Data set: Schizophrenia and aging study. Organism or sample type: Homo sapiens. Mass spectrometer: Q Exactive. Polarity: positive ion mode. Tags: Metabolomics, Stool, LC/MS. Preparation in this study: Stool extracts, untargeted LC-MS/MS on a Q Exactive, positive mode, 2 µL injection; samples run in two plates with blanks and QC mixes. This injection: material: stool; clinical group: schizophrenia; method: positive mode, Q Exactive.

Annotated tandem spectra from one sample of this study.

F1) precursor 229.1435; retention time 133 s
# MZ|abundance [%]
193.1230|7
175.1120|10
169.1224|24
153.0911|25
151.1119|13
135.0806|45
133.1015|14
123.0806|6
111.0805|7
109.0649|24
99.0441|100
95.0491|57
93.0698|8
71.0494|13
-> Likely formula C12H20O4 ([M+H]+, ion C12H21O4+).
Peak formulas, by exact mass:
m/z 71.0494 C4H7O+
m/z 93.0698 C7H9+
m/z 95.0491 C6H7O+
m/z 99.0441 C5H7O2+
m/z 109.0649 C7H9O+
m/z 111.0805 C7H11O+
m/z 123.0806 C8H11O+
m/z 133.1015 C10H13+
m/z 135.0806 C9H11O+
m/z 151.1119 C10H15O+
m/z 153.0911 C9H13O2+
m/z 169.1224 C10H17O2+
m/z 175.1120 C12H15O+
m/z 193.1230 C12H17O2+

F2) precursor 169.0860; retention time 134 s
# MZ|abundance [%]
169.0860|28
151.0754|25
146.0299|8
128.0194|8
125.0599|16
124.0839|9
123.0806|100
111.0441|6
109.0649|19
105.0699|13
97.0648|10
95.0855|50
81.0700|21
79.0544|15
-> The ion is C9H13O3+.
Peak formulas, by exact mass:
m/z 79.0544 C6H7+
m/z 81.0700 C6H9+
m/z 95.0855 C7H11+
m/z 97.0648 C6H9O+
m/z 105.0699 C8H9+
m/z 109.0649 C7H9O+
m/z 111.0441 C6H7O2+
m/z 123.0806 C8H11O+
m/z 125.0599 C7H9O2+
m/z 151.0754 C9H11O2+
m/z 169.0860 C9H13O3+ (precursor)

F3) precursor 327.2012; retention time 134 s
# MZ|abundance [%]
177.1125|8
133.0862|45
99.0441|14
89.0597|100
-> heptaethylene glycol, OCCOCCOCCOCCOCCOCCOCCO; C14H30O8, [M+H]+. No standard was run. Likely class: Organooxygen compounds.
Ranked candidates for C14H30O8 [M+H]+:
heptaethylene glycol, OCCOCCOCCOCCOCCOCCOCCO (0.99)
not listed (0.01)
Peak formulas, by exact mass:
m/z 89.0597 C4H9O2+ from *CCOCCO
m/z 99.0441 C5H7O2+
m/z 133.0862 C6H13O3+ from *CCOCCOCCO
m/z 177.1125 C8H17O4+ from *CCOCCOCCOCCO

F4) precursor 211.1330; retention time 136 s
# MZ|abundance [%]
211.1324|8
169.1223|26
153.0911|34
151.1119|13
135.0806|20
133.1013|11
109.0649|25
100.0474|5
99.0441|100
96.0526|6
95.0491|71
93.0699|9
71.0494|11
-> The ion is C12H19O3+.
Peak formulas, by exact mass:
m/z 71.0494 C4H7O+
m/z 93.0699 C7H9+
m/z 95.0491 C6H7O+
m/z 99.0441 C5H7O2+
m/z 109.0649 C7H9O+
m/z 133.1013 C10H13+
m/z 135.0806 C9H11O+
m/z 151.1119 C10H15O+
m/z 153.0911 C9H13O2+
m/z 169.1223 C10H17O2+
m/z 211.1324 C12H19O3+ (precursor)

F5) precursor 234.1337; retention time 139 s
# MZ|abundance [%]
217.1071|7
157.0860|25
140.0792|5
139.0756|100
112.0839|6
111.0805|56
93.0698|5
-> Likely formula C10H16O5 ([M+NH4]+, ion C10H20NO5+).
Peak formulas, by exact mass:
m/z 93.0698 C7H9+
m/z 111.0805 C7H11O+
m/z 139.0756 C8H11O2+
m/z 157.0860 C8H13O3+
m/z 217.1071 C10H17O5+

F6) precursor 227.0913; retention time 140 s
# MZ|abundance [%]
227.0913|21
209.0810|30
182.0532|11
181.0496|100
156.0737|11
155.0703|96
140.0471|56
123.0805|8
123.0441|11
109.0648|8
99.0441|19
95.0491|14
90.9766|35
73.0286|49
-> Likely formula C11H14O5 ([M+H]+, ion C11H15O5+).
Ranked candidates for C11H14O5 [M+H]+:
COc1cc(C(=O)CCO)cc(OC)c1O (0.44)
COc1cc(C(=O)CCO)cc(CO)c1O (0.03)
not listed (0.53)
Peak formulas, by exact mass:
m/z 73.0286 C3H5O2+
m/z 95.0491 C6H7O+
m/z 99.0441 C5H7O2+
m/z 109.0648 C7H9O+
m/z 123.0441 C7H7O2+
m/z 123.0805 C8H11O+
m/z 140.0471 C7H8O3+•
m/z 155.0703 C8H11O3+
m/z 181.0496 C9H9O4+
m/z 209.0810 C11H13O4+
m/z 227.0913 C11H15O5+ (precursor)

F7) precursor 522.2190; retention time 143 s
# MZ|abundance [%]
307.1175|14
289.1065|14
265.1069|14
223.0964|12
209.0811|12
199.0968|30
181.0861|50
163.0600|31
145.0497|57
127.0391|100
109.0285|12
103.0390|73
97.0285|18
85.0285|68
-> Likely formula C22H32O13 ([M+NH4]+, ion C22H36NO13+).
Peak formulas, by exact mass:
m/z 85.0285 C4H5O2+
m/z 97.0285 C5H5O2+
m/z 103.0390 C4H7O3+
m/z 109.0285 C6H5O2+
m/z 127.0391 C6H7O3+
m/z 145.0497 C6H9O4+
m/z 163.0600 C6H11O5+
m/z 181.0861 C10H13O3+
m/z 199.0968 C10H15O4+
m/z 209.0811 C11H13O4+
m/z 223.0964 C12H15O4+
m/z 265.1069 C14H17O5+

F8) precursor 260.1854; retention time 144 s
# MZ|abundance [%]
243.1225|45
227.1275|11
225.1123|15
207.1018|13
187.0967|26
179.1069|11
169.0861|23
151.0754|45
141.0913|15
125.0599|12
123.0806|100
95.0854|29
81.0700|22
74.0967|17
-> Likely formula C13H22O4 ([M+NH4]+, ion C13H26NO4+).
Peak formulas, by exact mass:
m/z 81.0700 C6H9+
m/z 95.0854 C7H11+
m/z 123.0806 C8H11O+
m/z 125.0599 C7H9O2+
m/z 141.0913 C8H13O2+
m/z 179.1069 C11H15O2+
m/z 187.0967 C9H15O4+

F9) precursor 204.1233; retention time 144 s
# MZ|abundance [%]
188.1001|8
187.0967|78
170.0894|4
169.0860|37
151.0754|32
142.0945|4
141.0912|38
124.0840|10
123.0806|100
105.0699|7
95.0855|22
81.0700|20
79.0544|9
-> Likely formula C9H14O4 ([M+NH4]+, ion C9H18NO4+).
Peak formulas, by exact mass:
m/z 79.0544 C6H7+
m/z 81.0700 C6H9+
m/z 95.0855 C7H11+
m/z 105.0699 C8H9+
m/z 123.0806 C8H11O+
m/z 141.0912 C8H13O2+
m/z 151.0754 C9H11O2+
m/z 169.0860 C9H13O3+
m/z 187.0967 C9H15O4+

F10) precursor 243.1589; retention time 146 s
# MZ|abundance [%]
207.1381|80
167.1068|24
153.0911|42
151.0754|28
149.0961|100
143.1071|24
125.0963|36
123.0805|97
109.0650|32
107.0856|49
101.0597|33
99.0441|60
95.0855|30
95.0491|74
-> C13H23O4+ fits the precursor and fragments; [M+H]+ of C13H22O4. Structure not assigned.
Peak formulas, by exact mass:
m/z 95.0491 C6H7O+
m/z 95.0855 C7H11+
m/z 99.0441 C5H7O2+
m/z 101.0597 C5H9O2+
m/z 107.0856 C8H11+
m/z 109.0650 C7H9O+
m/z 123.0805 C8H11O+
m/z 125.0963 C8H13O+
m/z 143.1071 C8H15O2+
m/z 149.0961 C10H13O+
m/z 153.0911 C9H13O2+
m/z 167.1068 C10H15O2+
m/z 207.1381 C13H19O2+

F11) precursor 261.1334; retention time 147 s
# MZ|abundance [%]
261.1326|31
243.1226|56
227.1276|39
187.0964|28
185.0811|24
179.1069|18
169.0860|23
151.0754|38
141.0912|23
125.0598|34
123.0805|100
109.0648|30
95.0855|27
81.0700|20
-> Likely formula C12H20O6 ([M+H]+, ion C12H21O6+).
Peak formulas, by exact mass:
m/z 81.0700 C6H9+
m/z 95.0855 C7H11+
m/z 109.0648 C7H9O+
m/z 123.0805 C8H11O+
m/z 125.0598 C7H9O2+
m/z 141.0912 C8H13O2+
m/z 151.0754 C9H11O2+
m/z 169.0860 C9H13O3+
m/z 179.1069 C11H15O2+
m/z 185.0811 C9H13O4+
m/z 187.0964 C9H15O4+
m/z 243.1226 C12H19O5+
m/z 261.1326 C12H21O6+ (precursor)

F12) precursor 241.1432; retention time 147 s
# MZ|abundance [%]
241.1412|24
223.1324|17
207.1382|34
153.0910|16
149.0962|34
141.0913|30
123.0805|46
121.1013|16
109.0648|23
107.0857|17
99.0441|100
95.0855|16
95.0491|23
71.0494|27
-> Likely formula C13H20O4 ([M+H]+, ion C13H21O4+).
Peak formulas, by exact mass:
m/z 71.0494 C4H7O+
m/z 95.0491 C6H7O+
m/z 95.0855 C7H11+
m/z 99.0441 C5H7O2+
m/z 107.0857 C8H11+
m/z 109.0648 C7H9O+
m/z 121.1013 C9H13+
m/z 123.0805 C8H11O+
m/z 141.0913 C8H13O2+
m/z 149.0962 C10H13O+
m/z 153.0910 C9H13O2+
m/z 223.1324 C13H19O3+
m/z 241.1412 C13H21O4+ (precursor)

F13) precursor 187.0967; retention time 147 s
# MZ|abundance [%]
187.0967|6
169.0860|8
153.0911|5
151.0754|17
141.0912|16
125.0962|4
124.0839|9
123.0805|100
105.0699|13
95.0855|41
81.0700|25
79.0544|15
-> The ion is C9H15O4+.
Peak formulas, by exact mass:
m/z 79.0544 C6H7+
m/z 81.0700 C6H9+
m/z 95.0855 C7H11+
m/z 105.0699 C8H9+
m/z 123.0805 C8H11O+
m/z 125.0962 C8H13O+
m/z 141.0912 C8H13O2+
m/z 151.0754 C9H11O2+
m/z 169.0860 C9H13O3+
m/z 187.0967 C9H15O4+ (precursor)

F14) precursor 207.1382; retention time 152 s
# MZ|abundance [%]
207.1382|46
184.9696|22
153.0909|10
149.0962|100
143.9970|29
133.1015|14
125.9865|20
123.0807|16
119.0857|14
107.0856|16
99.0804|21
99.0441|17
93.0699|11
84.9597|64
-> The ion is C13H19O2+. Possibly formed in the source.
Peak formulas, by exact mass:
m/z 93.0699 C7H9+
m/z 99.0441 C5H7O2+
m/z 99.0804 C6H11O+
m/z 107.0856 C8H11+
m/z 119.0857 C9H11+
m/z 123.0807 C8H11O+
m/z 133.1015 C10H13+
m/z 149.0962 C10H13O+
m/z 153.0909 C9H13O2+
m/z 207.1382 C13H19O2+ (precursor)

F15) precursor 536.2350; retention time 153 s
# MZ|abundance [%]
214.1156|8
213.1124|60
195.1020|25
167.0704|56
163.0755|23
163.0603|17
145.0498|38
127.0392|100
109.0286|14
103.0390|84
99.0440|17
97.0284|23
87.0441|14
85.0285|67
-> Likely formula C23H34O13 ([M+NH4]+, ion C23H38NO13+).
Peak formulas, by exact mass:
m/z 85.0285 C4H5O2+
m/z 87.0441 C4H7O2+
m/z 97.0284 C5H5O2+
m/z 99.0440 C5H7O2+
m/z 103.0390 C4H7O3+
m/z 109.0286 C6H5O2+
m/z 127.0392 C6H7O3+
m/z 145.0498 C6H9O4+
m/z 163.0603 C6H11O5+
m/z 163.0755 C10H11O2+
m/z 167.0704 C9H11O3+
m/z 195.1020 C11H15O3+
m/z 213.1124 C11H17O4+

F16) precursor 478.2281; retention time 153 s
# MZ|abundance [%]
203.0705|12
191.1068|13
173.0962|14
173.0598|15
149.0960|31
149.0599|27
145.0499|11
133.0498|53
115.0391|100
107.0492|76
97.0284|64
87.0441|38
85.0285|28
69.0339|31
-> C21H32O11, [M+NH4]+, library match (level 2). SMILES CC(CCc1ccc(O)cc1)OC1OC(COC2OCC(O)(CO)C2O)C(O)C(O)C1O Stereochemistry is not determined. (Fatty Acyls).
Peak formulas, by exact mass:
m/z 69.0339 C4H5O+
m/z 85.0285 C4H5O2+
m/z 87.0441 C4H7O2+
m/z 97.0284 C5H5O2+
m/z 107.0492 C7H7O+
m/z 115.0391 C5H7O3+
m/z 133.0498 C5H9O4+
m/z 145.0499 C6H9O4+
m/z 149.0599 C9H9O2+
m/z 149.0960 C10H13O+
m/z 173.0598 C11H9O2+
m/z 173.0962 C12H13O+
m/z 191.1068 C12H15O2+
m/z 203.0705 C12H11O3+

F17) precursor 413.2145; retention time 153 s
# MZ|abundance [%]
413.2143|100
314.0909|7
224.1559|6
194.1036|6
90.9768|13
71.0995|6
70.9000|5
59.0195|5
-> Unknown.

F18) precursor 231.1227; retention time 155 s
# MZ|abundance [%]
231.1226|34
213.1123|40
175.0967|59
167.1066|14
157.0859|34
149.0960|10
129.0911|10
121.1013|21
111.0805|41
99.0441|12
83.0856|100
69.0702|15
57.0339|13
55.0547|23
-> Level 3: related to the [M+H]+ ion of Suberyl glycine, O=C(O)CCCCCCC(=O)NCC(=O)O, with +CH -N (-0.9952 Da). So [M+H]+ of C11H18O5. The link is tentative.
Peak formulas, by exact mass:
m/z 55.0547 C4H7+
m/z 69.0702 C5H9+
m/z 83.0856 C6H11+
m/z 111.0805 C7H11O+
m/z 129.0911 C7H13O2+
m/z 149.0960 C10H13O+
m/z 157.0859 C8H13O3+
m/z 167.1066 C10H15O2+
m/z 175.0967 C8H15O4+
m/z 213.1123 C11H17O4+
m/z 231.1226 C11H19O5+ (precursor)

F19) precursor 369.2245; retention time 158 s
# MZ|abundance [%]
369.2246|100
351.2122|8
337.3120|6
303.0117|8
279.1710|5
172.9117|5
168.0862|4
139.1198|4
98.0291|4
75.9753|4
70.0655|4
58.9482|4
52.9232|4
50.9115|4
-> No annotation.

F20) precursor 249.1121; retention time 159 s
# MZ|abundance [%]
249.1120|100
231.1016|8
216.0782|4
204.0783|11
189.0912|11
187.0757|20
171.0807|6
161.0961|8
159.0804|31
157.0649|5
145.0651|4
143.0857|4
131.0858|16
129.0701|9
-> The ion is C14H17O4+. Possibly formed in the source.
Peak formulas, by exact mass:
m/z 129.0701 C10H9+
m/z 131.0858 C10H11+
m/z 143.0857 C11H11+
m/z 145.0651 C10H9O+
m/z 157.0649 C11H9O+
m/z 159.0804 C11H11O+
m/z 161.0961 C11H13O+
m/z 171.0807 C12H11O+
m/z 187.0757 C12H11O2+
m/z 189.0912 C12H13O2+
m/z 204.0783 C12H12O3+•
m/z 216.0782 C13H12O3+•
m/z 231.1016 C14H15O3+
m/z 249.1120 C14H17O4+ (precursor)

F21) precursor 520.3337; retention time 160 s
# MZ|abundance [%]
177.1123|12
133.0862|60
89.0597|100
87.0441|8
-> undecaethylene glycol, C22H46O12, [M+NH4]+, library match (level 2). SMILES OCCOCCOCCOCCOCCOCCOCCOCCOCCOCCOCCO.
Peak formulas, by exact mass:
m/z 87.0441 C4H7O2+
m/z 89.0597 C4H9O2+ from *CCOCCO
m/z 133.0862 C6H13O3+ from *CCOCCOCCO
m/z 177.1123 C8H17O4+ from *CCOCCOCCOCCO

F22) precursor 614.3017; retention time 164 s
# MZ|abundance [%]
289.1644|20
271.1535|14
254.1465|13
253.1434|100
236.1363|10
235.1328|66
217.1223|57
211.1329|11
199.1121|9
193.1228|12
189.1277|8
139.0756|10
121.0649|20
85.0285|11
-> Likely formula C26H44O15 ([M+NH4]+, ion C26H48NO15+). Likely class: Fatty Acyls.
Peak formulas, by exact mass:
m/z 85.0285 C4H5O2+
m/z 121.0649 C8H9O+
m/z 139.0756 C8H11O2+
m/z 189.1277 C13H17O+
m/z 193.1228 C12H17O2+
m/z 199.1121 C14H15O+
m/z 211.1329 C12H19O3+
m/z 217.1223 C14H17O2+
m/z 235.1328 C14H19O3+
m/z 253.1434 C14H21O4+
m/z 271.1535 C14H23O5+
m/z 289.1644 C14H25O6+

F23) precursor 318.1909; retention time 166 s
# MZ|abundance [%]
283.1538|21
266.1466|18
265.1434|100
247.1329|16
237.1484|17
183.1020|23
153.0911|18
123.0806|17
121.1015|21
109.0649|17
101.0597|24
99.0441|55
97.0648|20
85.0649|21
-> Likely formula C15H24O6 ([M+NH4]+, ion C15H28NO6+).
Peak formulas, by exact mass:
m/z 85.0649 C5H9O+
m/z 97.0648 C6H9O+
m/z 99.0441 C5H7O2+
m/z 101.0597 C5H9O2+
m/z 109.0649 C7H9O+
m/z 121.1015 C9H13+
m/z 123.0806 C8H11O+
m/z 153.0911 C9H13O2+
m/z 183.1020 C10H15O3+
m/z 237.1484 C14H21O3+
m/z 247.1329 C15H19O3+
m/z 265.1434 C15H21O4+
m/z 283.1538 C15H23O5+

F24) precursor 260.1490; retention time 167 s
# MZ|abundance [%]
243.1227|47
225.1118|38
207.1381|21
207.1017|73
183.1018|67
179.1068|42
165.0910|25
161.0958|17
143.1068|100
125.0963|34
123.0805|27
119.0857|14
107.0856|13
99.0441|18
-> The ion is C12H22NO5+.
Peak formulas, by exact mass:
m/z 99.0441 C5H7O2+
m/z 107.0856 C8H11+
m/z 119.0857 C9H11+
m/z 123.0805 C8H11O+
m/z 125.0963 C8H13O+
m/z 143.1068 C8H15O2+
m/z 161.0958 C11H13O+
m/z 165.0910 C10H13O2+
m/z 179.1068 C11H15O2+
m/z 183.1018 C10H15O3+
m/z 207.1017 C12H15O3+
m/z 225.1118 C12H17O4+
m/z 243.1227 C12H19O5+

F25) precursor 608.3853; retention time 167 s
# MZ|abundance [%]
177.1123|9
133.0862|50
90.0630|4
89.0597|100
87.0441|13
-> Level 3: C26H54O14 | [M+NH4]+ | HO-PEG13-OH or isomer | OCCOCCOCCOCCOCCOCCOCCOCCOCCOCCOCCOCCOCCO.
Peak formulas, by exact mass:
m/z 87.0441 C4H7O2+
m/z 89.0597 C4H9O2+
m/z 133.0862 C6H13O3+
m/z 177.1123 C8H17O4+

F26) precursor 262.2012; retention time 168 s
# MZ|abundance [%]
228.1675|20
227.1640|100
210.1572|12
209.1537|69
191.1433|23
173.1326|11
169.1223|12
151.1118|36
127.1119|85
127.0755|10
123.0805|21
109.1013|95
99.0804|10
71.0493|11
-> Likely formula C13H24O4 ([M+NH4]+, ion C13H28NO4+).
Ranked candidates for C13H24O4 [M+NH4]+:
CC(=O)CCC(O)C1(C)CCC(C(C)(C)O)O1 (0.11)
not listed (0.89)
Peak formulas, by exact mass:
m/z 71.0493 C4H7O+
m/z 99.0804 C6H11O+
m/z 109.1013 C8H13+
m/z 123.0805 C8H11O+
m/z 127.0755 C7H11O2+
m/z 127.1119 C8H15O+
m/z 151.1118 C10H15O+
m/z 169.1223 C10H17O2+
m/z 173.1326 C13H17+
m/z 191.1433 C13H19O+
m/z 209.1537 C13H21O2+
m/z 227.1640 C13H23O3+

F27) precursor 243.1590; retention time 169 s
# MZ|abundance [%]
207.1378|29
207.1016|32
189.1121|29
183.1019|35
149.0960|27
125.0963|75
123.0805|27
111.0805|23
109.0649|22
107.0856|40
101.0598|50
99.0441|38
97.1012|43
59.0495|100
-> The ion is C13H23O4+.
Peak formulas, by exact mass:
m/z 59.0495 C3H7O+
m/z 97.1012 C7H13+
m/z 99.0441 C5H7O2+
m/z 101.0598 C5H9O2+
m/z 107.0856 C8H11+
m/z 109.0649 C7H9O+
m/z 111.0805 C7H11O+
m/z 123.0805 C8H11O+
m/z 125.0963 C8H13O+
m/z 149.0960 C10H13O+
m/z 183.1019 C10H15O3+
m/z 189.1121 C9H17O4+
m/z 207.1378 C13H19O2+

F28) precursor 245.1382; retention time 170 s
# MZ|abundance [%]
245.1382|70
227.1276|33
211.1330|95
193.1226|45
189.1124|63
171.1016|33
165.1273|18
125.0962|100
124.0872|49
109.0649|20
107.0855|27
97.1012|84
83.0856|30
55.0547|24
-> The ion is C12H21O5+.
Peak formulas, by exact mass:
m/z 55.0547 C4H7+
m/z 83.0856 C6H11+
m/z 97.1012 C7H13+
m/z 107.0855 C8H11+
m/z 109.0649 C7H9O+
m/z 125.0962 C8H13O+
m/z 165.1273 C11H17O+
m/z 171.1016 C9H15O3+
m/z 189.1124 C9H17O4+
m/z 227.1276 C12H19O4+
m/z 245.1382 C12H21O5+ (precursor)

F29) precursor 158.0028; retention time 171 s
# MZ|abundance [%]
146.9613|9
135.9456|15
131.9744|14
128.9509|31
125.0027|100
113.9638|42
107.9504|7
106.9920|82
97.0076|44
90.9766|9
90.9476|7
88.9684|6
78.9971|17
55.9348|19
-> Unassigned.

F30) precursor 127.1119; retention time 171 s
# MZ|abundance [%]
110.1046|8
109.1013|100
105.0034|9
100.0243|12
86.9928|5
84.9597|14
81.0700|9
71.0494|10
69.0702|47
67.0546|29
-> The ion is C8H15O+.
Ranked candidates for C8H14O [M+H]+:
sulcatone, CC(=O)CCC=C(C)C (0.17)
5-Octen-2-one, CCC=CCCC(C)=O (0.05)
5-Methyl-5-hepten-2-one, CC=C(C)CCC(C)=O (0.05)
not listed (0.73)
Peak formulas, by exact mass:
m/z 67.0546 C5H7+
m/z 69.0702 C5H9+
m/z 71.0494 C4H7O+
m/z 81.0700 C6H9+
m/z 109.1013 C8H13+

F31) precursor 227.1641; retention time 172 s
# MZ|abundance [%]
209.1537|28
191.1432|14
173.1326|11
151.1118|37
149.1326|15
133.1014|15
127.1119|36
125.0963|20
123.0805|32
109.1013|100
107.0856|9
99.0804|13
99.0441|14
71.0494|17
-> The ion is C13H23O3+.
Peak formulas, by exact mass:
m/z 71.0494 C4H7O+
m/z 99.0441 C5H7O2+
m/z 99.0804 C6H11O+
m/z 107.0856 C8H11+
m/z 109.1013 C8H13+
m/z 123.0805 C8H11O+
m/z 125.0963 C8H13O+
m/z 127.1119 C8H15O+
m/z 133.1014 C10H13+
m/z 149.1326 C11H17+
m/z 151.1118 C10H15O+
m/z 173.1326 C13H17+
m/z 191.1432 C13H19O+
m/z 209.1537 C13H21O2+

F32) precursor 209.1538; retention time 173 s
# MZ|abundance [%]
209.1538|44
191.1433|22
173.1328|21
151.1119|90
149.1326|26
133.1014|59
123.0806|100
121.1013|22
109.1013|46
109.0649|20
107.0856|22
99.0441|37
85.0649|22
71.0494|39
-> The ion is C13H21O2+.
Peak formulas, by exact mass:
m/z 71.0494 C4H7O+
m/z 85.0649 C5H9O+
m/z 99.0441 C5H7O2+
m/z 107.0856 C8H11+
m/z 109.0649 C7H9O+
m/z 109.1013 C8H13+
m/z 121.1013 C9H13+
m/z 123.0806 C8H11O+
m/z 133.1014 C10H13+
m/z 149.1326 C11H17+
m/z 151.1119 C10H15O+
m/z 173.1328 C13H17+
m/z 191.1433 C13H19O+
m/z 209.1538 C13H21O2+ (precursor)

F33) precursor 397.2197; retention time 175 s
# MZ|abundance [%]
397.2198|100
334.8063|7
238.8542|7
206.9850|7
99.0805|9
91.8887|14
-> Not annotated.
